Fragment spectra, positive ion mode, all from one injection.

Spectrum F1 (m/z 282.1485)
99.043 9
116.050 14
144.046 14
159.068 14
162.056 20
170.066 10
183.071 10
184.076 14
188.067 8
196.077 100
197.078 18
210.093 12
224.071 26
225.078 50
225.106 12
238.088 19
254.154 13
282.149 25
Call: Likely formula C18H19NO2 ([M+H]+, ion C18H20NO2+). (p = 0.79). Elutes at 355 s.
Annotated peaks: 282.149 C18H20NO2+ (precursor); 254.154 C17H20NO+; 238.088 C15H12NO2+; 224.071 C14H10NO2+; 210.093 C14H12NO+; 196.077 C13H10NO+; 184.076 C12H10NO+; 162.056 C9H8NO2+; 144.046 C9H6NO+; 116.050 C8H6N+

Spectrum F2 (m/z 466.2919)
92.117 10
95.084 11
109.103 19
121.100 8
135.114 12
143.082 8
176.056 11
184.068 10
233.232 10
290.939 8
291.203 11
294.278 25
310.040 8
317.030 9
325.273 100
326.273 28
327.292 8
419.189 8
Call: The ion is C22H45NO7P+. (p = 0.98). Elutes at 396 s.
Annotated peaks: 327.292 C20H39O3+; 325.273 C20H37O3+; 294.278 C19H36NO+; 121.100 C9H13+; 95.084 C7H11+

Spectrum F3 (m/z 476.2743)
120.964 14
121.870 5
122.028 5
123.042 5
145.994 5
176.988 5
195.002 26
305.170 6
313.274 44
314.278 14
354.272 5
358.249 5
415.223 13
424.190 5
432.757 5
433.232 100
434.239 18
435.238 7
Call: Level 3: C21H44NO7P | [M+Na]+ | LPE 16:0 or isomer. Branching and the place of the chain on the backbone are not determined. Elutes at 401 s.
Annotated peaks: 433.232 C19H39NaO7P+; 415.223 C19H37NaO6P+; 313.274 C19H37O3+; 195.002 C3H9NaO6P+

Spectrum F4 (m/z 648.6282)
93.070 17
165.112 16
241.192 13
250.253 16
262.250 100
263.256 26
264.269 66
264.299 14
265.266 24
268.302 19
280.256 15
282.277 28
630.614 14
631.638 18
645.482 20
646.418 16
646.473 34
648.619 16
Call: Cer 42:2;O2, C42H81NO3, [M+H]+; ceramide by its class-specific fragments. Elutes at 606 s.
Annotated peaks: 630.614 C42H80NO2+; 282.277 C18H36NO+; 268.302 C18H38N+; 264.269 C18H34N+; 250.253 C17H32N+; 93.070 C7H9+

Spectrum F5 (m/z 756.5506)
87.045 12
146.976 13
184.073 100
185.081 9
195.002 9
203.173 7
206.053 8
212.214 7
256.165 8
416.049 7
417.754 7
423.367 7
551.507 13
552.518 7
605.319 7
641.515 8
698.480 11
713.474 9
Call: PC 34:3, C42H78NO8P, [M+H]+; phosphatidylcholine by its class-specific fragments. Only the total of carbons and double bonds is known. Elutes at 691 s.
Annotated peaks: 698.480 C38H69NO8P+; 552.518 C38H66NO+; 185.081 C9H13O4+; 184.073 C5H15NO4P+; 87.045 C4H7O2+

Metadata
Source given for the study: Homo sapiens
Instrument: maXis
Preparation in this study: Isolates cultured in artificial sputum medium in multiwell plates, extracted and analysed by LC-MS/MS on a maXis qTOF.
Medium: artificial sputum medium
Material: culture
Study: CF Strains ASM Media
Keywords: Cystic Fibrosis, isolates, pathogen
Repository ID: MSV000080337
